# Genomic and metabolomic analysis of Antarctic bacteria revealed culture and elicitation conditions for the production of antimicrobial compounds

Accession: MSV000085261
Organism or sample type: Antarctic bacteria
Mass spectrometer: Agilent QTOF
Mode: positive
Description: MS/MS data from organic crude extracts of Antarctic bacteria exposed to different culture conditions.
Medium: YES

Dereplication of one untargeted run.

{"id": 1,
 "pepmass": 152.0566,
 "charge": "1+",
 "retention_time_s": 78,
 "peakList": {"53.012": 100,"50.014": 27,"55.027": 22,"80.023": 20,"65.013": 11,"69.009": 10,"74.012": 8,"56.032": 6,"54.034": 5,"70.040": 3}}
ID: Composition C5H6N5O+; not identified further. (p = 1.00).
Peak formulas, by exact mass: 53.012 = C2HN2+ loss of C3H5N3O; 54.034 = C3H4N+ loss of C2H2N4O; 65.013 = C3HN2+ loss of C2H5N3O; 69.009 = C2HN2O+ loss of C3H5N3; 80.023 = C3H2N3+ loss of C2H4N2O

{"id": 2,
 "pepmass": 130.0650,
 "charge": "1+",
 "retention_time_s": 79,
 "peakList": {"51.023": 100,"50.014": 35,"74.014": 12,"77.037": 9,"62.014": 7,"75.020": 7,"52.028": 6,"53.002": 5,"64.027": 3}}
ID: C9H7N, seen as [M+H]+. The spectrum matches Quinoline, c1ccc2ncccc2c1 (MSI level 2). Belongs to Organoheterocyclic compounds > Quinolines and derivatives.
Peak formulas, by exact mass: 51.023 = C4H3+ loss of C5H5N; 77.037 = C6H5+ phenyl

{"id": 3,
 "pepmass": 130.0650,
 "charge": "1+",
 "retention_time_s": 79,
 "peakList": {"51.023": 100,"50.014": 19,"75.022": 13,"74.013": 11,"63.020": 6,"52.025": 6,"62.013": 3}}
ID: [M+H]+, C9H7N, c1ccc2ncccc2c1, Quinoline [level 2]. Belongs to Organoheterocyclic compounds > Quinolines and derivatives.
Peak formulas, by exact mass: 51.023 = C4H3+ loss of C5H5N

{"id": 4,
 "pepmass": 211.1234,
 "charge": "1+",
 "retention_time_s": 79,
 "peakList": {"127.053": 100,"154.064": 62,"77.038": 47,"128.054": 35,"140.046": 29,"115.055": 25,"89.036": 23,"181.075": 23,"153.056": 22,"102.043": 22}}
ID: C14H15N2+; most likely C14H14N2 as [M+H]+. No structure assigned. (p = 0.93).
Peak formulas, by exact mass: 77.038 = C6H5+ loss of C8H10N2; 115.055 = C9H7+ loss of C5H8N2; 127.053 = C10H7+ loss of C4H8N2; 154.064 = C11H8N+ loss of C3H7N; 181.075 = C12H9N2+ loss of C2H6
Possible structures for C14H14N2 [M+H]+ (probability): 1-propyl-9H-pyrido[3,4-b]indole, CCCc1nccc2c1[nH]c1ccccc12 0.41; none of these 0.59

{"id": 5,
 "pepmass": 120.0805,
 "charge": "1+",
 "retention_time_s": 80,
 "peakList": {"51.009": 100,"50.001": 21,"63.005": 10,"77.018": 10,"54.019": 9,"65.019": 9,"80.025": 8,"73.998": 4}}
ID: Composition C8H10N+; not identified further. (p = 0.99).
Peak formulas, by exact mass: 50.001 = C3N+ loss of C5H10

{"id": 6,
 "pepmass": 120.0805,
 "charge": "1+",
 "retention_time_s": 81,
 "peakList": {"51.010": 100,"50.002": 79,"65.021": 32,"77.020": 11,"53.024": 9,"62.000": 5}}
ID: Composition C8H10N+; not identified further. (p = 0.99).
Peak formulas, by exact mass: 50.002 = C3N+ loss of C5H10

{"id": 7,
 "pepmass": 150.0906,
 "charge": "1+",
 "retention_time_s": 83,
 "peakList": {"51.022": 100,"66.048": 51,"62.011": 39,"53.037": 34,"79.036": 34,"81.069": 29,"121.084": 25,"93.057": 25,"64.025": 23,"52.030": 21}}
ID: C9H12NO+; most likely C9H11NO as [M+H]+. No structure assigned. (p = 0.90).
Peak formulas, by exact mass: 51.022 = C4H3+ loss of C5H9NO; 53.037 = C4H5+ loss of C5H7NO; 81.069 = C6H9+ loss of C3H3NO
Possible structures for C9H11NO [M+H]+ (probability): 4-(Dimethylamino)benzaldehyde, CN(C)c1ccc(C=O)cc1 0.22; 2-ethyl-3H-1,2-benzoxazole, CCN1Cc2ccccc2O1 0.03; 4-(ethenoxymethyl)aniline, C=COCc1ccc(N)cc1 0.03; none of these 0.72

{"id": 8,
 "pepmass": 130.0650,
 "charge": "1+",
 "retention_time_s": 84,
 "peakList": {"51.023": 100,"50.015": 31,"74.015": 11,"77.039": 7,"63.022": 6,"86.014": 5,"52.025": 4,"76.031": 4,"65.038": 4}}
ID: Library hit: Quinoline; C9H7N; [M+H]+; c1ccc2ncccc2c1. Class: Quinolines and derivatives.
Peak formulas, by exact mass: 51.023 = C4H3+ loss of C5H5N; 63.022 = C5H3+ loss of C4H5N; 77.039 = C6H5+ phenyl
